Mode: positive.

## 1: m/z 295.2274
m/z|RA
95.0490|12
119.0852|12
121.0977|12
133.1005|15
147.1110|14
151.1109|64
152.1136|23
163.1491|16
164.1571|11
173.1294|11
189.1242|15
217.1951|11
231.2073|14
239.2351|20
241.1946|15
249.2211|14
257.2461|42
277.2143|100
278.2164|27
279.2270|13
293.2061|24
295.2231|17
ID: The ion is C18H31O3+. Observed at 372 s.

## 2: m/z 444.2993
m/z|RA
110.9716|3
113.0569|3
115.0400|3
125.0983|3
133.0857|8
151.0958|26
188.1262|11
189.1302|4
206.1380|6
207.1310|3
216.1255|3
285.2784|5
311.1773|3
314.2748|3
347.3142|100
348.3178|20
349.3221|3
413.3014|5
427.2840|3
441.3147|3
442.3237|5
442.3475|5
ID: The ion is C20H46NO7S+. Another ion of the same compound would help confirm this. Observed at 437 s.

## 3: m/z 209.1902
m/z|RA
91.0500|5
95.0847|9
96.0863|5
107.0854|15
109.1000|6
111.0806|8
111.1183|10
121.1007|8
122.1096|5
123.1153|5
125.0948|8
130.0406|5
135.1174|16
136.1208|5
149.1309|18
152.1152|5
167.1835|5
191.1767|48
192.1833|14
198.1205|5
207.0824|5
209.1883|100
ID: The ion is C14H25O+. Observed at 392 s.

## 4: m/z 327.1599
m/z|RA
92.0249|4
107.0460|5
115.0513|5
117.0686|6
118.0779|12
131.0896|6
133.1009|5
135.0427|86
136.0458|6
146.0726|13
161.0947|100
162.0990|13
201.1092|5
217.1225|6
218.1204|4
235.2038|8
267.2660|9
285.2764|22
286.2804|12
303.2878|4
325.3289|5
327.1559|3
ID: Ion C20H23O4+, likely [M+H]+ of C20H22O4; structure open. Observed at 378 s.

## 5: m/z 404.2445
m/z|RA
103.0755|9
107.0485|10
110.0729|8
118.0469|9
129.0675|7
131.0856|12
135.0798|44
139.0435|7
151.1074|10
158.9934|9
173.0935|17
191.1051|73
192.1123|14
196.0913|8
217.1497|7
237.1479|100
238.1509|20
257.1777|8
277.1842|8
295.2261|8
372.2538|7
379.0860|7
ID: Fragment formulas: 237.1479 C14H21O3+, 191.1051 C12H15O2+, 173.0935 C12H13O+, 135.0798 C9H11O+, 131.0856 C10H11+, 107.0485 C7H7O+. The ion is C23H34NO5+. Observed at 329 s.

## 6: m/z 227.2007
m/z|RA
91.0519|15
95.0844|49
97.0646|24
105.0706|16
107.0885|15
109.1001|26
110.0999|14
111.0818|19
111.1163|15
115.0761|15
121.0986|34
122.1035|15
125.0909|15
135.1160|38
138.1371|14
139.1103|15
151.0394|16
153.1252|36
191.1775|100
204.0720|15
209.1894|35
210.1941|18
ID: Assigned ions: 209.1894 C14H25O+, 191.1775 C14H23+, 153.1252 C10H17O+, 95.0844 C7H11+. The ion is C14H27O2+. Observed at 384 s.
Ranked candidates for C14H26O2 [M+H]+: delta-Tetradecalactone, CCCCCCCCCC1CCCC(=O)O1 25%; gamma-Tetradecalactone, CCCCCCCCCCC1CCC(=O)O1 7%; something else 68%

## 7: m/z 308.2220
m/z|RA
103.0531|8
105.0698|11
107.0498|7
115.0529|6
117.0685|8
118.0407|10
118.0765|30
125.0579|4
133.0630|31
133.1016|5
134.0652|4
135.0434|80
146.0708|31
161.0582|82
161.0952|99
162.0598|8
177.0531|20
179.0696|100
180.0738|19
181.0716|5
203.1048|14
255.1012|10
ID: The ion is C18H30NO3+. Observed at 432 s.

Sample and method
Sample origin: Homo sapiens
Instrument: maXis
Preparation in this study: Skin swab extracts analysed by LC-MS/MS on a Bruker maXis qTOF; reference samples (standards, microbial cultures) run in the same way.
Material: skin swab
Study: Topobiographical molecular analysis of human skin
